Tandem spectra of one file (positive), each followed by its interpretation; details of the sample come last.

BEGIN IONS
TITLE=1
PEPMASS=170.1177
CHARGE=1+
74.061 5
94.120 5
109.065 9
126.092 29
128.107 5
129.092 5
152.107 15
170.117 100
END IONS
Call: Composition C9H16NO2+; not identified further. (p = 1.00). It comes off at 0.1 min.
Annotated peaks: 74.061 C3H8NO+; 109.065 C7H9O+; 126.092 C7H12NO+; 128.107 C7H14NO+; 129.092 C7H13O2+; 152.107 C9H14NO+; 170.117 precursor

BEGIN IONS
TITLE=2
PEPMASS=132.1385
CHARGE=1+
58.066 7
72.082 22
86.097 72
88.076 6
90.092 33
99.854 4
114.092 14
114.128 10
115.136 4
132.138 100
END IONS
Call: Ion C7H18NO+, likely [M+H]+ of C7H17NO; structure open. Likely class: Organonitrogen compounds. (p = 0.78). It comes off at 0.1 min.
Chance of each structure for C7H17NO [M+H]+: N-methyl-N-propylpropan-1-amine oxide, CCC[N+](C)([O-])CCC (in silico) 0.13; other 0.87
Annotated peaks: 58.066 C3H8N+; 72.082 C4H10N+; 86.097 C5H12N+; 88.076 C4H10NO+; 90.092 C4H12NO+; 114.128 C7H16N+; 132.138 precursor

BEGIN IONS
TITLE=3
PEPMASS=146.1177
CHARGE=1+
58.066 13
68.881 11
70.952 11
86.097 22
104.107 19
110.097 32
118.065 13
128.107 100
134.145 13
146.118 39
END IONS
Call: Composition C7H16NO2+; not identified further. (p = 1.00). It comes off at 0.1 min.
Annotated peaks: 58.066 C3H8N+; 86.097 C5H12N+; 104.107 C5H14NO+; 110.097 C7H12N+; 128.107 C7H14NO+; 146.118 precursor

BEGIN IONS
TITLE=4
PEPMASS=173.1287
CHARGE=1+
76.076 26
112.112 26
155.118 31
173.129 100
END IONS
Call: Composition C8H17N2O2+; not identified further. (p = 0.99). It comes off at 0.1 min.
Annotated peaks: 76.076 C3H10NO+; 112.112 C7H14N+; 155.118 C8H15N2O+; 173.129 precursor

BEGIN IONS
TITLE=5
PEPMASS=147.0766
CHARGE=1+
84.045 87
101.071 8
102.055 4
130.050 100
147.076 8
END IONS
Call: Putatively Glutamine (C5H10N2O3, [M+H]+): N=C(O)CCC(N)C(=O)O. (Carboxylic acids and derivatives). It comes off at 0.2 min.
Annotated peaks: 84.045 C4H6NO+; 101.071 C4H9N2O+; 102.055 C4H8NO2+; 130.050 C5H8NO3+; 147.076 precursor

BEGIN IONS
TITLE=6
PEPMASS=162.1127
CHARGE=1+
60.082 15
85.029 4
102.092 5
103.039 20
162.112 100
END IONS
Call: Composition C7H16NO3+; not identified further. (p = 1.00). It comes off at 0.2 min.
Annotated peaks: 60.082 C3H10N+; 85.029 C4H5O2+; 102.092 C5H12NO+; 103.039 C4H7O3+; 162.112 precursor

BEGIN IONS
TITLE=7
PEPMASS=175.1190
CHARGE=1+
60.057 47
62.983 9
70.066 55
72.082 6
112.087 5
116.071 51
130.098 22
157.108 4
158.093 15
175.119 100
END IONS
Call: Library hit: Arginine; C6H14N4O2; [M+H]+; N=C(N)NCCCC(N)C(=O)O. Compound class: Carboxylic acids and derivatives. It comes off at 0.4 min.
Annotated peaks: 70.066 C4H8N+; 72.082 C4H10N+; 112.087 C5H10N3+; 116.071 C5H10NO2+ (*CCCC(N)C(=O)O); 130.098 C5H12N3O+; 158.093 C6H12N3O2+; 175.119 precursor

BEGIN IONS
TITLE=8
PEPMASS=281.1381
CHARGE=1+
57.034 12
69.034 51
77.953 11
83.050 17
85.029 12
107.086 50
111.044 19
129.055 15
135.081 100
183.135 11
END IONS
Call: Composition C15H21O5+; not identified further. (p = 1.00). It comes off at 0.5 min.
Chance of each structure for C15H22O6 [M+H-H2O]+: Cc1ccc(C2OC(CO)C(O)C(C(O)CO)O2)cc1C 0.27; Cc1ccc(C2OCC(O)C(C(O)C(O)CO)O2)cc1C 0.09; Cc1ccc(C2OCC(O)C(C(O)C(O)CO)O2)c(C)c1 0.07; other 0.57
Annotated peaks: 57.034 C3H5O+; 69.034 C4H5O+; 83.050 C5H7O+; 85.029 C4H5O2+; 107.086 C8H11+; 111.044 C6H7O2+; 129.055 C6H9O3+; 135.081 C9H11O+

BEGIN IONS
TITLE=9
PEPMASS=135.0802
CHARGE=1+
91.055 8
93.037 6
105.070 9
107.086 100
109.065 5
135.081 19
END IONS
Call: Composition C9H11O+; not identified further. Likely class: Benzene and substituted derivatives. May be an in-source fragment. (p = 1.00). It comes off at 0.8 min.
Annotated peaks: 91.055 C7H7+; 105.070 C8H9+; 107.086 C8H11+; 109.065 C7H9O+; 135.081 precursor

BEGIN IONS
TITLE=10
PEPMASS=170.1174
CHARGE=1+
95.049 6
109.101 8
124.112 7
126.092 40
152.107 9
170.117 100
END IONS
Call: Composition C9H16NO2+; not identified further. (p = 0.99). It comes off at 0.8 min.
Annotated peaks: 95.049 C6H7O+; 109.101 C8H13+; 124.112 C8H14N+; 126.092 C7H12NO+; 152.107 C9H14NO+; 170.117 precursor

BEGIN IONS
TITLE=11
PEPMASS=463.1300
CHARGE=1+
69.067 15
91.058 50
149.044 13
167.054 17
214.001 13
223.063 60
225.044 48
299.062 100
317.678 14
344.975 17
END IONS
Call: Composition C23H22F3N2O3S+; not identified further. (p = 0.94). It comes off at 0.9 min.
Annotated peaks: 91.058 C4H11S+; 149.044 C6H10FOS+; 167.054 C6H12FO2S+; 223.063 C14H9NO2+•

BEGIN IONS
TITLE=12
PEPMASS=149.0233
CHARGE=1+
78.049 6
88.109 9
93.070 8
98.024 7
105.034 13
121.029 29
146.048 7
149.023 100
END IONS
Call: Composition C8H5O3+; not identified further. (p = 0.92). It comes off at 0.9 min.
Annotated peaks: 105.034 C7H5O+; 121.029 C7H5O2+; 149.023 precursor

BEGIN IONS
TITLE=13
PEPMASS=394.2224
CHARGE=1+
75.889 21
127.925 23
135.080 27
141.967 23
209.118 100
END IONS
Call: C21H28O6, seen as [M+NH4]+; assigned to Bisphenol A bis(2,3-dihydroxypropyl) ether, CC(C)(c1ccc(OCC(O)CO)cc1)c1ccc(OCC(O)CO)cc1. Likely class: Benzene and substituted derivatives. (p = 0.90). It comes off at 1.1 min.
Chance of each structure for C21H28O6 [M+NH4]+: Bisphenol A bis(2,3-dihydroxypropyl) ether, CC(C)(c1ccc(OCC(O)CO)cc1)c1ccc(OCC(O)CO)cc1 0.90; other 0.10
Annotated peaks: 135.080 C9H11O+; 209.118 C12H17O3+ (*C(C)(C)c1ccc(OCC(O)CO)cc1)

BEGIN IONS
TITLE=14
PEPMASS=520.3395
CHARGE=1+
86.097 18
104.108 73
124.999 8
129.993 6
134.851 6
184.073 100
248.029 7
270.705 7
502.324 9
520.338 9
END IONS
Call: LPC 18:2, C26H50NO7P, [M+H]+; lysophosphatidylcholine by its class-specific fragments. It comes off at 1.2 min.
Annotated peaks: 86.097 C5H12N+; 104.108 C5H14NO+; 184.073 C5H15NO4P+; 520.338 precursor

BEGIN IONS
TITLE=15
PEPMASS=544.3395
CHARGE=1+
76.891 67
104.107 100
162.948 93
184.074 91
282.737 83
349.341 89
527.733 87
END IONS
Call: Level 3: LPC 20:4 | C28H50NO7P | [M+H]+. It comes off at 1.3 min.
Annotated peaks: 104.107 C5H14NO+; 184.074 C5H15NO4P+

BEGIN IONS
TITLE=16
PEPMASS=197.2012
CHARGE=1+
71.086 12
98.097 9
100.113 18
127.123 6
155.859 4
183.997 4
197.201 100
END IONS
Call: Composition C12H25N2+; not identified further. (p = 0.99). It comes off at 1.6 min.
Annotated peaks: 71.086 C5H11+; 98.097 C6H12N+; 100.113 C6H14N+; 127.123 C7H15N2+; 197.201 precursor

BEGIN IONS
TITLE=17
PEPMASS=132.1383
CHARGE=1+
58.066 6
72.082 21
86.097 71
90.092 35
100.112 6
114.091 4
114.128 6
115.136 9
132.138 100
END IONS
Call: Composition C7H18NO+; not identified further. Likely class: Organonitrogen compounds. (p = 1.00). It comes off at 1.6 min.
Annotated peaks: 58.066 C3H8N+; 72.082 C4H10N+; 86.097 C5H12N+; 90.092 C4H12NO+; 100.112 C6H14N+; 114.128 C7H16N+; 132.138 precursor

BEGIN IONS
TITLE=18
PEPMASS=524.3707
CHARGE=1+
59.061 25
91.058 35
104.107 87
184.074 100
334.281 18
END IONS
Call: lysophosphatidylcholine; LPC 18:0; C26H54NO7P; [M+H]+. It comes off at 1.7 min.
Annotated peaks: 104.107 C5H14NO+; 184.074 C5H15NO4P+

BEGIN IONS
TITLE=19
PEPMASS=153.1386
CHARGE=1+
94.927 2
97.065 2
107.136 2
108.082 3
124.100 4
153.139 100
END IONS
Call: Composition C9H17N2+; not identified further. (p = 0.97). It comes off at 1.8 min.
Annotated peaks: 108.082 C7H10N+; 153.139 precursor

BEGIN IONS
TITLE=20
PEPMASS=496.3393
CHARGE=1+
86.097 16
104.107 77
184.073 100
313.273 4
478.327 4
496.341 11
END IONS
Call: [M+H]+ of LPC 16:0, C24H50NO7P (rule-based lipid annotation). It comes off at 1.8 min.
Annotated peaks: 86.097 C5H12N+; 104.107 C5H14NO+; 184.073 C5H15NO4P+; 496.341 precursor

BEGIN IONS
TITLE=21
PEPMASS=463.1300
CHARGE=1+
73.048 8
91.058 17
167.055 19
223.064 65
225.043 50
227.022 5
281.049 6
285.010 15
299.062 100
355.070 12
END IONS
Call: Tentative composition C23H22F3N2O3S+. Likely class: Organooxygen compounds. (p = 0.90). It comes off at 1.9 min.
Annotated peaks: 91.058 C4H11S+; 299.062 C16H13NO3S+•; 355.070 C19H10F3N2O2+

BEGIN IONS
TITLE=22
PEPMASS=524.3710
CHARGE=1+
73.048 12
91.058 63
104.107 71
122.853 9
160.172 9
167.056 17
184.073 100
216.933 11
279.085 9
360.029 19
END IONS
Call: Fragments are those of a lysophosphatidylcholine. Mass fits LPC 18:0, C26H54NO7P, as [M+H]+. It comes off at 2.1 min.
Annotated peaks: 104.107 C5H14NO+; 184.073 C5H15NO4P+

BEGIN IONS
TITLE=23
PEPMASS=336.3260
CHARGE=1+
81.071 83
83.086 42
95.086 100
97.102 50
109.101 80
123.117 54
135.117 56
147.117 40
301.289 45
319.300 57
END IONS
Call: Composition C22H42NO+; not identified further. (p = 0.96). It comes off at 2.1 min.
Annotated peaks: 81.071 C6H9+; 83.086 C6H11+; 95.086 C7H11+; 97.102 C7H13+; 109.101 C8H13+; 123.117 C9H15+; 135.117 C10H15+; 147.117 C11H15+; 301.289 C22H37+; 319.300 C22H39O+

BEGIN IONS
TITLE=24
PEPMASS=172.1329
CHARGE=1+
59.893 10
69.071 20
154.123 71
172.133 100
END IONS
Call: Composition C9H18NO2+; not identified further. (p = 0.94). It comes off at 2.3 min.
Annotated peaks: 69.071 C5H9+; 154.123 C9H16NO+; 172.133 precursor

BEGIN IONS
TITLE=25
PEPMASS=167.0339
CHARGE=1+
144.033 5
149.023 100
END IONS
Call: Ion C8H7O4+, likely [M+H]+ of C8H6O4; structure open. (p = 0.98). It comes off at 2.5 min.
Chance of each structure for C8H6O4 [M+H]+: Terephthalic acid, O=C(O)c1ccc(C(=O)O)cc1 0.10; other 0.90
Annotated peaks: 149.023 C8H5O3+

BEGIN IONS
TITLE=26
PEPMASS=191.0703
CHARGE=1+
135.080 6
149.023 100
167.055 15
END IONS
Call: Composition C11H11O3+; not identified further. (p = 0.99). It comes off at 2.6 min.
Chance of each structure for C11H12O4 [M+H-H2O]+: 2-propoxycarbonylbenzoic acid, CCCOC(=O)c1ccccc1C(=O)O 0.40; other 0.60
Annotated peaks: 135.080 C9H11O+; 149.023 C8H5O3+

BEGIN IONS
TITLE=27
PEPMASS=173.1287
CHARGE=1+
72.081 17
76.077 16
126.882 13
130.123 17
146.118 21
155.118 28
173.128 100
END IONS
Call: Composition C8H17N2O2+; not identified further. (p = 0.99). It comes off at 2.8 min.
Annotated peaks: 72.081 C4H10N+; 76.077 C3H10NO+; 130.123 C7H16NO+; 146.118 C7H16NO2+; 155.118 C8H15N2O+; 173.128 precursor

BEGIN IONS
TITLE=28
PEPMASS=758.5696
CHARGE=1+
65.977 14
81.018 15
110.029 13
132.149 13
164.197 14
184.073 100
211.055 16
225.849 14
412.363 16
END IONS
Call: PC 34:2, C42H80NO8P, [M+H]+; phosphatidylcholine by its class-specific fragments. Only the total of carbons and double bonds is known. It comes off at 3.0 min.
Annotated peaks: 184.073 C5H15NO4P+

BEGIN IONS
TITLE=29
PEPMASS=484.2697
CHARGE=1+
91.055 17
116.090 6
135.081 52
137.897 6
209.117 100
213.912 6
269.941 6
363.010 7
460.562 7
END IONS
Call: Ion C28H38NO6+, likely [M+NH4]+ of C28H34O6; structure open. Likely class: Benzene and substituted derivatives. (p = 0.97). It comes off at 3.4 min.
Chance of each structure for C28H34O6 [M+NH4]+: CC(C)(c1ccc(OCC(O)CO)cc1)c1ccc(OCC(O)COCc2ccccc2)cc1 (in silico) 0.22; other 0.78
Annotated peaks: 91.055 C7H7+; 135.081 C9H11O+; 209.117 C12H17O3+

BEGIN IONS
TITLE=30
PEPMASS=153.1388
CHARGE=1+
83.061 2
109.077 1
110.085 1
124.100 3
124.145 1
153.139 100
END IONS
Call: Composition C9H17N2+; not identified further. (p = 0.97). It comes off at 3.5 min.
Annotated peaks: 83.061 C4H7N2+; 109.077 C6H9N2+; 153.139 precursor

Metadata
Species: Homo sapiens
Acquired on: Thermo Scientific Q Exactive Orbitrap
Clinical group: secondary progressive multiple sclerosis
Material: cerebrospinal fluid
Method: lipidomics positive mode
Treatment: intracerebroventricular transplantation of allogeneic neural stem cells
Time: 1 month after transplantation
Sample: time group: FU1
Study: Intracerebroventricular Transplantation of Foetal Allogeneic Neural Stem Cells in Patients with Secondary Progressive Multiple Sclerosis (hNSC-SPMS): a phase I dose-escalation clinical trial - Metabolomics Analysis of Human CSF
